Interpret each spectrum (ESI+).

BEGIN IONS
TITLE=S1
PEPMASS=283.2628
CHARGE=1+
67.055 375 C5H7+
69.070 571 C5H9+
71.086 393 C5H11+
81.070 653 C6H9+
83.086 454 C6H11+
85.065 324 C5H9O+
95.086 999 C7H11+
109.101 474 C8H13+
121.101 299 C9H13+
135.117 321 C10H15+
END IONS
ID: C18H35O2+; most likely C18H34O2 as [M+H]+. No structure assigned. tR 5.3 min.

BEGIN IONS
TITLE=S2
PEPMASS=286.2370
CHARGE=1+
58.066 139 C3H8N+
95.086 46 C7H11+
109.101 58 C8H13+
114.128 999 C7H16N+
154.123 387 C9H16NO+
172.133 963 C9H18NO2+
210.185 58 C13H24NO+ (C3H8O2 lost)
228.196 122 C13H26NO2+ (C3H6O lost)
240.911 53
286.235 61 C16H32NO3+ (precursor)
END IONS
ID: C16H32NO3+; most likely C16H31NO3 as [M+H]+. No structure assigned. tR 3.9 min.

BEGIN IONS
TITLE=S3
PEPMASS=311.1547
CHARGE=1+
109.045 999 C7H6F+
116.049 175
166.065 48 C12H8N+
234.071 122 C16H9FN+ (C3H11NO lost)
247.080 53
262.102 506 C18H13FN+ (CH7NO lost)
263.106 53
280.113 50
293.144 174 C19H18FN2+ (H2O lost)
311.155 594 C19H20FN2O+ (precursor)
END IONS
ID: Level 3: C19H19FN2O | [M+H]+ | N-desmethyl-citalopram or isomer | CNCCCC1(c2ccc(F)cc2)OCc2cc(C#N)ccc21. tR 3.8 min.

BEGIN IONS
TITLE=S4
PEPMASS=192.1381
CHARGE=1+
59.050 228 C3H7O+
71.049 82 C4H7O+
85.029 238
95.049 223 C6H7O+ (C6H11N lost)
99.044 237
107.085 279 C8H11+ (C4H7NO lost)
119.049 999 C8H7O+ (C4H11N lost)
128.019 183
151.075 100
192.138 663 C12H18NO+ (precursor)
END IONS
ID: The ion is C12H18NO+. tR 4.4 min.

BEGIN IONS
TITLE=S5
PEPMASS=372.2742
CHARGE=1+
69.070 409 C5H9+
81.070 419 C6H9+
91.054 547 C7H7+
93.070 455 C7H9+
117.069 445 C9H9+
119.086 449 C9H11+
133.101 940 C10H13+
161.096 999 C11H13O+
179.107 577 C11H15O2+
301.216 718 C20H29O2+ (H9NO3 lost)
END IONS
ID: The ion is C20H38NO5+. Class: Fatty Acyls. tR 4.8 min.

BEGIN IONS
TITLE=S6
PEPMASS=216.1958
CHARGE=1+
69.070 279 C5H9+
81.070 309 C6H9+
83.086 542 C6H11+
95.086 228 C7H11+
97.101 457 C7H13+
107.086 297 C8H11+
121.101 273 C9H13+ (C3H13NO2 lost)
163.148 999 C12H19+ (2 H2O + NH3 lost)
181.159 526 C12H21O+ (H2O + NH3 lost)
198.185 223 C12H24NO+ (H2O lost)
END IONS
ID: The ion is C12H26NO2+. tR 4.1 min.

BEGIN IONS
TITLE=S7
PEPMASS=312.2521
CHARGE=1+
81.070 297 C6H9+
93.070 254 C7H9+
95.085 342 C7H11+
109.101 225 C8H13+
135.116 260 C10H15+
248.900 306
266.911 164
277.216 146 C18H29O2+ (H2O + NH3 lost)
294.242 508 C18H32NO2+ (H2O lost)
312.252 999 C18H34NO3+ (precursor)
END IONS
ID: The ion is C18H34NO3+. tR 4.4 min.

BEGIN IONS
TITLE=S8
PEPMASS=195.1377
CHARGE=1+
67.055 577 C5H7+
81.070 999 C6H9+
93.070 614 C7H9+
95.086 289 C7H11+
107.085 293 C8H11+ (C4H8O2 lost)
113.964 790
131.974 537
135.044 498
135.117 405 C10H15+ (C2H4O2 lost)
149.133 320 C11H17+ (CH2O2 lost)
END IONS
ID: The ion is C12H19O2+. tR 4.4 min.

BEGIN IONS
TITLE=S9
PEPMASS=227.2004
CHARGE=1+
57.070 428 C4H9+
69.070 999 C5H9+
83.086 625 C6H11+
95.086 654 C7H11+
97.101 486 C7H13+
107.086 387 C8H11+
109.101 501 C8H13+
121.101 478 C9H13+
135.117 621
191.180 563 C14H23+ (2 H2O lost)
END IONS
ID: The ion is C14H27O2+. tR 5.4 min.

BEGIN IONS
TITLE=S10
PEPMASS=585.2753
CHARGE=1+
75.044 59 C3H7O2+
81.034 60 C5H5O+
95.049 188 C6H7O+
99.044 239 C5H7O2+
111.044 65 C6H7O2+
125.060 92 C7H9O2+
127.075 72 C7H11O2+
141.055 113 C7H9O3+
155.070 999 C8H11O3+
173.081 107 C8H13O4+
END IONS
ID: Best ion formula, uncertain: C25H45O15+. tR 5.4 min.

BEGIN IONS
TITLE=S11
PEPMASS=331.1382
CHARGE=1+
71.049 344 C4H7O+
81.034 819 C5H5O+
95.049 607 C6H7O+
99.044 570 C5H7O2+
109.028 945 C6H5O2+
111.044 360 C6H7O2+
113.060 703 C6H9O2+
125.060 495 C7H9O2+
141.055 962 C7H9O3+
155.070 999 C8H11O3+
END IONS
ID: Best ion formula, uncertain: C15H23O8+. tR 5.3 min.

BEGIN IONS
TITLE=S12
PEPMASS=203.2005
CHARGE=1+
55.055 524 C4H7+
57.070 136 C4H9+
59.050 176 C3H7O+
69.070 999 C5H9+
83.086 521 C6H11+
84.960 83
85.101 92 C6H13+
97.028 112
97.101 694 C7H13+
111.117 257 C8H15+ (C4H12O2 lost)
END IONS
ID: C12H27O2+; most likely C12H26O2 as [M+H]+. No structure assigned. tR 4.8 min.

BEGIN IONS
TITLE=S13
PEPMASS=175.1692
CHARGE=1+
55.055 426 C4H7+
57.070 164 C4H9+
69.070 337 C5H9+
71.086 28
81.070 17
83.086 999 C6H11+ (C4H12O2 lost)
84.089 24
84.960 17
97.101 292 C7H13+ (C3H10O2 lost)
125.002 50
END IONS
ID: C10H23O2+; most likely C10H22O2 as [M+H]+. No structure assigned. Class: Fatty Acyls. tR 3.9 min.
Possible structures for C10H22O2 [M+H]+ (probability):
7% 1,10-Decanediol, OCCCCCCCCCCO
4% 3,7-dimethyloctane-1,7-diol, CC(CCO)CCCC(C)(C)O
89% not listed

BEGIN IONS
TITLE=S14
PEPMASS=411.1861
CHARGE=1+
59.050 436 C3H7O+
85.028 234 C4H5O2+
87.044 377 C4H7O2+
95.049 257 C6H7O+
99.044 423 C5H7O2+
109.029 371 C6H5O2+
119.070 361 C5H11O3+
127.039 189 C6H7O3+
141.055 357 C7H9O3+
155.070 999 C8H11O3+
END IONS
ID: Best ion formula, uncertain: C17H31O11+. tR 5.3 min.

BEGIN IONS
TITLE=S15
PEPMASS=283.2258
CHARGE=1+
67.054 355 C5H7+
81.070 705 C6H9+
95.086 943 C7H11+
107.086 330 C8H11+
109.101 461 C8H13+
123.117 306 C9H15+
135.117 289 C10H15+
247.205 321 C17H27O+ (2 H2O lost)
265.215 999 C17H29O2+ (H2O lost)
283.227 357 C17H31O3+ (precursor)
END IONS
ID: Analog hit: FA 18:2;O | [M+H]+ | delta -14.0157 | -CH2. Formula C17H30O3, [M+H]+. Suggests one CH2 fewer (demethylated form or lower homolog). The link is tentative. tR 5.2 min.

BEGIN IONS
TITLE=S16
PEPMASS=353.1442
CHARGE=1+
81.034 108 C5H5O+
85.028 733 C4H5O2+
95.049 138 C6H7O+
97.028 106 C5H5O2+
99.044 552 C5H7O2+
109.028 481 C6H5O2+
127.039 320 C6H7O3+
141.055 999 C7H9O3+
155.070 592 C8H11O3+
159.065 117 C7H11O4+
END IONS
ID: The ion is C14H25O10+. tR 5.0 min.

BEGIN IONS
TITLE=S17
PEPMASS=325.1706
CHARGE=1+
58.066 60 C3H8N+ dimethyliminium
109.045 803 C7H6F+ fluorobenzyl
116.049 118 C8H6N+
166.065 57 C12H8N+
234.071 86
247.079 38
262.102 379 C18H13FN+ (C2H9NO lost)
263.106 35
280.113 37 C18H15FNO+ (C2H7N lost)
325.171 999 C20H22FN2O+ (precursor)
END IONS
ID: Citalopram, C20H21FN2O, [M+H]+, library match (level 2). SMILES CN(C)CCCC1(c2ccc(F)cc2)OCc2cc(C#N)ccc21. Class: Benzenoids > Benzene and substituted derivatives. tR 3.9 min.

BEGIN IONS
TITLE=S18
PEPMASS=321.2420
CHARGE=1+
67.055 290 C5H7+
69.070 447 C5H9+
81.070 404 C6H9+
93.070 382 C7H9+
107.049 254 C7H7O+
121.101 548 C9H13+
145.101 268 C11H13+
163.112 312 C11H15O+
173.096 286 C12H13O+
321.242 999 C20H33O3+ (precursor)
END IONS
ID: Level 3: related to the [M+H]+ ion of Dihydrotestosterone, CC12CCC3C(CCC4CC(=O)CCC43C)C1CCC2O, with +CH2O (+30.0106 Da). Likely C20H32O3, observed as [M+H]+. The formula is firmer than the structure. tR 5.7 min.

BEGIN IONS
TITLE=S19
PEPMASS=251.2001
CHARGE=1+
59.050 397 C3H7O+
67.055 432 C5H7+
71.049 293 C4H7O+
81.070 884 C6H9+
93.070 354 C7H9+
95.086 999 C7H11+
107.086 318 C8H11+
109.101 432 C8H13+
147.117 344 C11H15+
251.200 903 C16H27O2+ (precursor)
END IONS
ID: The ion is C16H27O2+. Class: Fatty Acyls. tR 4.9 min.

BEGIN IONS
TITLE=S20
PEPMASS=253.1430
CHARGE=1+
57.070 128 C4H9+
59.050 117 C3H7O+
71.049 29
95.086 64 C7H11+
142.036 31
155.070 137 C8H11O3+ (C6H10O lost)
225.149 997 C13H21O3+ (CO lost)
226.152 49
228.855 32
253.143 999 C14H21O4+ (precursor)
END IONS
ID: C14H21O4+; most likely C14H20O4 as [M+H]+. No structure assigned. tR 5.3 min.
Possible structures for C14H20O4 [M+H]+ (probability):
8% CCCCCCCc1cc(OC)c(C=O)c(=O)o1 (in silico)
4% 3,5-ditert-butyl-4-hydroxy-6-oxopyran-2-carbaldehyde, CC(C)(C)c1c(C=O)oc(=O)c(C(C)(C)C)c1O
88% not listed

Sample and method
Sample origin: Homo sapiens
Instrument: Q Exactive
Study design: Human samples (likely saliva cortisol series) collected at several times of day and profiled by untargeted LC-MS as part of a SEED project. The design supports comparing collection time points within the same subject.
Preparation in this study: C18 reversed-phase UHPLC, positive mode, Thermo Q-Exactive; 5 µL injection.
Time: 16:00
Method: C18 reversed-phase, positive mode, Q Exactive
Project: SEED - - part 1 Jan 2018
